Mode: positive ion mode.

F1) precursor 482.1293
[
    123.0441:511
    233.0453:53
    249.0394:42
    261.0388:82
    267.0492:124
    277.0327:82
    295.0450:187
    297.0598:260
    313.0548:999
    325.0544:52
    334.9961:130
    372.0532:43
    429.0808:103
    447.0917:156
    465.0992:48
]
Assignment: Likely formula C21H20O12 ([M+NH4]+, ion C21H24NO12+). Likely class: Flavonoids. Retention time: 184 s.
Peaks:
  447.0917 C21H19O11+
  429.0808 C21H17O10+
  325.0544 C14H13O9+
  313.0548 C13H13O9+
  297.0598 C13H13O8+
  295.0450 C13H11O8+
  267.0492 C12H11O7+
  261.0388 C13H9O6+
  249.0394 C12H9O6+
  233.0453 C12H9O5+
  123.0441 C7H7O2+

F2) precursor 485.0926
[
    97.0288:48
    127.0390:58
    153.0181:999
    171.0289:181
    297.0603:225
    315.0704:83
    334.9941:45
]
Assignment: [3,4,5-trihydroxy-6-(3,4,5-trihydroxybenzoyl)oxyoxan-2-yl]methyl 3,4,5-trihydroxybenzoate, C20H20O14, [M+H]+, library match (level 2). SMILES O=C(OCC1OC(OC(=O)c2cc(O)c(O)c(O)c2)C(O)C(O)C1O)c1cc(O)c(O)c(O)c1 No standard was run, so an isomer is possible. (Phenylpropanoids and polyketides / Tannins). Retention time: 210 s.
Peaks:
  315.0704 C13H15O9+
  297.0603 C13H13O8+
  171.0289 C7H7O5+
  153.0181 C7H5O4+
  127.0390 C6H7O3+
  97.0288 C5H5O2+

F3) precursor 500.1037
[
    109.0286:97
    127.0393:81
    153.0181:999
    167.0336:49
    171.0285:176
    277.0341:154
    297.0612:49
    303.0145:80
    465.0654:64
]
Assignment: Likely formula C20H18O14 ([M+NH4]+, ion C20H22NO14+). Retention time: 211 s.
Peaks:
  465.0654 C20H17O13+
  297.0612 C13H13O8+
  277.0341 C13H9O7+
  171.0285 C7H7O5+
  167.0336 C8H7O4+
  153.0181 C7H5O4+
  127.0393 C6H7O3+
  109.0286 C6H5O2+

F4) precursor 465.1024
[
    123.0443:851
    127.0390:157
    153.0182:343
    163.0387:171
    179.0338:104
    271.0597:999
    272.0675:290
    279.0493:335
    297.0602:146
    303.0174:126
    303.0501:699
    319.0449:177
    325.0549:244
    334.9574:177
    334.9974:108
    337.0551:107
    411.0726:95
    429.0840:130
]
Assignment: Composition C21H21O12+; not identified further. Retention time: 211 s.
Peaks:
  429.0840 C21H17O10+
  411.0726 C21H15O9+
  337.0551 C15H13O9+
  325.0549 C14H13O9+
  319.0449 C15H11O8+
  303.0501 C15H11O7+
  297.0602 C13H13O8+
  279.0493 C13H11O7+
  272.0675 C15H12O5+•
  271.0597 C15H11O5+
  179.0338 C9H7O4+
  163.0387 C9H7O3+
  153.0182 C7H5O4+
  127.0390 C6H7O3+
  123.0443 C7H7O2+

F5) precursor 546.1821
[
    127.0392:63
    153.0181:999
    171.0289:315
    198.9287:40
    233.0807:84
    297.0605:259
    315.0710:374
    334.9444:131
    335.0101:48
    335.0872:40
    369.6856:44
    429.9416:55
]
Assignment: Likely formula C23H28O14 ([M+NH4]+, ion C23H32NO14+). Retention time: 213 s.
Peaks:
  315.0710 C13H15O9+
  297.0605 C13H13O8+
  233.0807 C13H13O4+
  171.0289 C7H7O5+
  153.0181 C7H5O4+
  127.0392 C6H7O3+
Chance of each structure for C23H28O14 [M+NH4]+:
  Debenzoylgalloylpaeoniflorin, CC12CC3(O)OC(O1)C1(CO)C3CC21OC1OC(COC(=O)c2cc(O)c(O)c(O)c2)C(O)C(O)C1O (0.18)
  COc1cc(C(O)C(CO)OC2OC(COC(=O)c3cc(O)c(O)c(O)c3)C(O)C(O)C2O)ccc1O (0.06)
  CC12CC(O)C3CC1(OC1OC(COC(=O)c4cc(O)c(O)c(O)c4)C(O)C(O)C1O)C3(CO)C(=O)O2 (0.03)
  other (0.73)

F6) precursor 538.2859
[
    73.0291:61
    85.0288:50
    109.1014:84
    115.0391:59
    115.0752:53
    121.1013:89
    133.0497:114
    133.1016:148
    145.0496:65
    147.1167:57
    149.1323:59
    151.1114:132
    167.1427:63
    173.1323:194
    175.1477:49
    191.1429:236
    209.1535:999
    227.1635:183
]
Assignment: Likely formula C24H40O12 ([M+NH4]+, ion C24H44NO12+). Retention time: 224 s.
Peaks:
  227.1635 C13H23O3+
  209.1535 C13H21O2+
  191.1429 C13H19O+
  175.1477 C13H19+
  173.1323 C13H17+
  167.1427 C11H19O+
  151.1114 C10H15O+
  149.1323 C11H17+
  147.1167 C11H15+
  145.0496 C6H9O4+
  133.1016 C10H13+
  133.0497 C5H9O4+
  121.1013 C9H13+
  115.0752 C6H11O2+
  115.0391 C5H7O3+
  109.1014 C8H13+
  85.0288 C4H5O2+
  73.0291 C3H5O2+

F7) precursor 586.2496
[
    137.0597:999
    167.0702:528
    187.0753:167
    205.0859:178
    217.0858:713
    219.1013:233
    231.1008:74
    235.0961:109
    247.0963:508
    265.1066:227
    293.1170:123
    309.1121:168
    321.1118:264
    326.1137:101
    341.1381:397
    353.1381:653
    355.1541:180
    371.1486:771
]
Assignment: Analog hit: Olivil 4'-O-glucoside | COc1cc(C2OCC(O)(Cc3ccc(OC4OC(CO)C(O)C(O)C4O)c(OC)c3)C2CO)ccc1O | [M+NH4]+ | delta +30.0106 | +CH2O. So [M+NH4]+ of C27H36O13. The scaffold is a hypothesis. Retention time: 240 s.
Peaks:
  321.1118 C20H17O4+
  309.1121 C19H17O4+
  293.1170 C19H17O3+
  247.0963 C14H15O4+
  235.0961 C13H15O4+
  219.1013 C13H15O3+
  217.0858 C13H13O3+
  205.0859 C12H13O3+
  187.0753 C12H11O2+
  167.0702 C9H11O3+
  137.0597 C8H9O2+

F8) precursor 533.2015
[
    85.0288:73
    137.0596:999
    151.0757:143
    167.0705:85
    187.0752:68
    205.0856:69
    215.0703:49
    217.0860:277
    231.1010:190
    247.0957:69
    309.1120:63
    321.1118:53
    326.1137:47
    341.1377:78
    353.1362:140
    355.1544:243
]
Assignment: Composition C27H33O11+; not identified further. Retention time: 240 s.
Peaks:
  355.1544 C21H23O5+
  341.1377 C20H21O5+
  321.1118 C20H17O4+
  309.1120 C19H17O4+
  247.0957 C14H15O4+
  231.1010 C14H15O3+
  217.0860 C13H13O3+
  215.0703 C13H11O3+
  205.0856 C12H13O3+
  187.0752 C12H11O2+
  167.0705 C9H11O3+
  151.0757 C9H11O2+
  137.0596 C8H9O2+
  85.0288 C4H5O2+

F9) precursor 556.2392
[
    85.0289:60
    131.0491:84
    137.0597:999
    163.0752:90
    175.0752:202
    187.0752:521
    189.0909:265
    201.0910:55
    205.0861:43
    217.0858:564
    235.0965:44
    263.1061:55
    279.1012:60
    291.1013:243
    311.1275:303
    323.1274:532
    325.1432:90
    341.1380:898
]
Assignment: COc1cc(C(O)C2COC(c3ccc(OC4OC(CO)C(O)C(O)C4O)c(OC)c3)C2CO)ccc1O or a close isomer (C26H34O12, [M+NH4]+). Likely class: Lignan glycosides. Retention time: 242 s.
Peaks:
  291.1013 C19H15O3+
  279.1012 C18H15O3+
  263.1061 C18H15O2+
  235.0965 C13H15O4+
  217.0858 C13H13O3+
  205.0861 C12H13O3+
  201.0910 C13H13O2+
  189.0909 C12H13O2+
  187.0752 C12H11O2+
  175.0752 C11H11O2+
  163.0752 C10H11O2+
  137.0597 C8H9O2+
  131.0491 C9H7O+
  85.0289 C4H5O2+
Chance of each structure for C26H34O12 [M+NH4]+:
  olivil 4-O-glucopyranoside, COc1cc(CC2(O)COC(c3ccc(OC4OC(CO)C(O)C(O)C4O)c(OC)c3)C2CO)ccc1O (0.08)
  COc1cc(C(O)C2COC(c3ccc(OC4OC(CO)C(O)C(O)C4O)c(OC)c3)C2CO)ccc1O (0.08)
  Olivil 4'-O-glucoside, COc1cc(C2OCC(O)(Cc3ccc(OC4OC(CO)C(O)C(O)C4O)c(OC)c3)C2CO)ccc1O (0.06)
  COc1cc2c(cc1O)CC(O)(CO)C(CO)C2c1ccc(OC2OC(CO)C(O)C(O)C2O)c(OC)c1 (0.05)
  Tanegoside (Not validated), COc1cc(C2OCC(C(OC3OC(CO)C(O)C(O)C3O)c3ccc(O)c(OC)c3)C2CO)ccc1O (0.04)
  other (0.69)

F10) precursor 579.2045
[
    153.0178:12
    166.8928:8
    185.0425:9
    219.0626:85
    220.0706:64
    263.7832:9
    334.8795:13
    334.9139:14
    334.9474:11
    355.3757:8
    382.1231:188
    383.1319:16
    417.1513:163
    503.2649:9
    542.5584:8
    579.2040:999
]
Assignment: Likely formula C26H36O13 ([M+Na]+, ion C26H36NaO13+). Likely class: Lignan glycosides. Retention time: 242 s.
Peaks:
  579.2040 C26H36NaO13+ precursor
  417.1513 C20H26NaO8+
  383.1319 C16H24NaO9+
  382.1231 C16H23NaO9+•
  220.0706 C10H13NaO4+•
  219.0626 C10H12NaO4+
  185.0425 C6H10NaO5+
  153.0178 C7H5O4+

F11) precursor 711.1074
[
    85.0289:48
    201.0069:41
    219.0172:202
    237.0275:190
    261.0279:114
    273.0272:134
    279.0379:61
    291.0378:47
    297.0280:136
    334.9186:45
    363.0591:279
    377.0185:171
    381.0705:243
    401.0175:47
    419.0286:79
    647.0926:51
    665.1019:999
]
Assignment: Formula only (level 4): ion C18H35N2O23S2+; adduct uncertain. Retention time: 244 s.
Peaks:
  665.1019 C17H33N2O21S2+
  647.0926 C17H31N2O20S2+
  381.0705 C10H21O13S+
  363.0591 C10H19O12S+
  334.9186 C5H3O15S+
  297.0280 C9H13O9S+
  291.0378 C7H15O10S+
  279.0379 C6H15O10S+
  273.0272 C7H13O9S+
  261.0279 C6H13O9S+
  219.0172 C4H11O8S+
  201.0069 C4H9O7S+
  85.0289 C4H5O2+

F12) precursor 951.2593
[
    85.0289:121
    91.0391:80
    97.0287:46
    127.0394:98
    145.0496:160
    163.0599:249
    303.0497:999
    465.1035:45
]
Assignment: Composition C39H51O27+; not identified further. Likely class: Flavonoids. Retention time: 245 s.
Peaks:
  465.1035 C21H21O12+
  303.0497 C15H11O7+
  163.0599 C6H11O5+
  145.0496 C6H9O4+
  127.0394 C6H7O3+
  97.0287 C5H5O2+
  91.0391 C3H7O3+
  85.0289 C4H5O2+

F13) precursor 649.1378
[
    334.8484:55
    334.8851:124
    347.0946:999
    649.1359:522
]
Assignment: Composition C27H30NaO17+; not identified further. Likely class: Flavonoids. Retention time: 251 s.
Peaks:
  649.1359 C27H30NaO17+ precursor
  347.0946 C12H20NaO10+

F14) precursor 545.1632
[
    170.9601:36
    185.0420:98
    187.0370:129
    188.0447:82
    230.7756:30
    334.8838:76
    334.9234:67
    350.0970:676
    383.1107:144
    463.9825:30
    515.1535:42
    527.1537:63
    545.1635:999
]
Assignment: Likely formula C25H30O12 ([M+Na]+, ion C25H30NaO12+). Likely class: Organooxygen compounds. Retention time: 254 s.
Peaks:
  545.1635 C25H30NaO12+ precursor
  527.1537 C25H28NaO11+
  515.1535 C24H28NaO11+
  383.1107 C19H20NaO7+
  350.0970 C15H19NaO8+•
  188.0447 C9H9NaO3+•
  187.0370 C9H8NaO3+
  185.0420 C6H10NaO5+
Chance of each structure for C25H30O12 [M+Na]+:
  COc1cc(C(=O)C(CO)Oc2ccc(C=CCO)cc2OC2OC(CO)C(O)C(O)C2O)ccc1O (in silico) (0.10)
  other (0.90)

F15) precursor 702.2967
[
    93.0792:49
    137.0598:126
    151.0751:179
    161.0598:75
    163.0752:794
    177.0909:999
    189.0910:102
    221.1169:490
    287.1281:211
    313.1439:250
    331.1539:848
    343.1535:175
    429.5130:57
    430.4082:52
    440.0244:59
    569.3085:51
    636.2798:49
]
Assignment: Likely formula C32H44O16 ([M+NH4]+, ion C32H48NO16+). Retention time: 256 s.
Peaks:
  343.1535 C20H23O5+
  331.1539 C19H23O5+
  313.1439 C19H21O4+
  287.1281 C17H19O4+
  221.1169 C13H17O3+
  189.0910 C12H13O2+
  177.0909 C11H13O2+
  163.0752 C10H11O2+
  161.0598 C10H9O2+
  151.0751 C9H11O2+
  137.0598 C8H9O2+

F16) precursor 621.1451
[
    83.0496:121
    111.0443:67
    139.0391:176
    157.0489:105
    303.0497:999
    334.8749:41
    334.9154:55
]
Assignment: Likely formula C28H28O16 ([M+H]+, ion C28H29O16+). Likely class: Flavonoids. Retention time: 257 s.
Peaks:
  303.0497 C15H11O7+
  157.0489 C7H9O4+
  139.0391 C7H7O3+
  111.0443 C6H7O2+
  83.0496 C5H7O+

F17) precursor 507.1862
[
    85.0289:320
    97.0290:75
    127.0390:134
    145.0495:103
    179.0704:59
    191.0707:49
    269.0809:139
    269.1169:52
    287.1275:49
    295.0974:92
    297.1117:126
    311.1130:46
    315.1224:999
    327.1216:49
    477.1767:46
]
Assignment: Composition C25H31O11+; not identified further. Likely class: 2-arylbenzofuran flavonoids. Retention time: 258 s.
Peaks:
  477.1767 C24H29O10+
  327.1216 C19H19O5+
  315.1224 C18H19O5+
  311.1130 C15H19O7+
  297.1117 C18H17O4+
  295.0974 C18H15O4+
  287.1275 C17H19O4+
  269.1169 C17H17O3+
  269.0809 C16H13O4+
  191.0707 C11H11O3+
  179.0704 C10H11O3+
  145.0495 C6H9O4+
  127.0390 C6H7O3+
  97.0290 C5H5O2+
  85.0289 C4H5O2+

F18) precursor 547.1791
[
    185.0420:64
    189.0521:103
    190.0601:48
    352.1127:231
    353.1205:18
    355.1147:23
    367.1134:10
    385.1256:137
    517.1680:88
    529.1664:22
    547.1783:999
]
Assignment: Likely formula C25H32O12 ([M+Na]+, ion C25H32NaO12+). Retention time: 259 s.
Peaks:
  547.1783 C25H32NaO12+ precursor
  529.1664 C25H30NaO11+
  517.1680 C24H30NaO11+
  385.1256 C19H22NaO7+
  355.1147 C18H20NaO6+
  353.1205 C15H22NaO8+
  352.1127 C15H21NaO8+•
  190.0601 C9H11NaO3+•
  189.0521 C9H10NaO3+
  185.0420 C6H10NaO5+
Chance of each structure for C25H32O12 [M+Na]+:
  COc1cc(C(=O)C(CO)Oc2ccc(CCCO)cc2OC2OC(CO)C(O)C(O)C2O)ccc1O (in silico) (0.17)
  other (0.83)

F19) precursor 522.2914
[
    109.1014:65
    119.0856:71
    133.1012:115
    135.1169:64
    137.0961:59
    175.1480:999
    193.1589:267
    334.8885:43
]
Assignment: Likely formula C24H40O11 ([M+NH4]+, ion C24H44NO11+). Likely class: Fatty Acyls. Retention time: 259 s.
Peaks:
  193.1589 C13H21O+
  175.1480 C13H19+
  137.0961 C9H13O+
  135.1169 C10H15+
  133.1012 C10H13+
  119.0856 C9H11+
  109.1014 C8H13+

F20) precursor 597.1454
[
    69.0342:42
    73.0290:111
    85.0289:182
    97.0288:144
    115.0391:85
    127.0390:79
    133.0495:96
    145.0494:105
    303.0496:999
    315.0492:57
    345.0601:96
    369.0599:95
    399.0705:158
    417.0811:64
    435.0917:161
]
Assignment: Composition C26H29O16+; not identified further. Likely class: Flavonoids. Retention time: 260 s.
Peaks:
  435.0917 C20H19O11+
  417.0811 C20H17O10+
  399.0705 C20H15O9+
  369.0599 C19H13O8+
  345.0601 C17H13O8+
  315.0492 C16H11O7+
  303.0496 C15H11O7+
  145.0494 C6H9O4+
  133.0495 C5H9O4+
  127.0390 C6H7O3+
  115.0391 C5H7O3+
  97.0288 C5H5O2+
  85.0289 C4H5O2+
  73.0290 C3H5O2+
  69.0342 C4H5O+

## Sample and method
Sample origin: Sanguisorba minor
Mass spectrometer: Orbitrap Fusion
Sample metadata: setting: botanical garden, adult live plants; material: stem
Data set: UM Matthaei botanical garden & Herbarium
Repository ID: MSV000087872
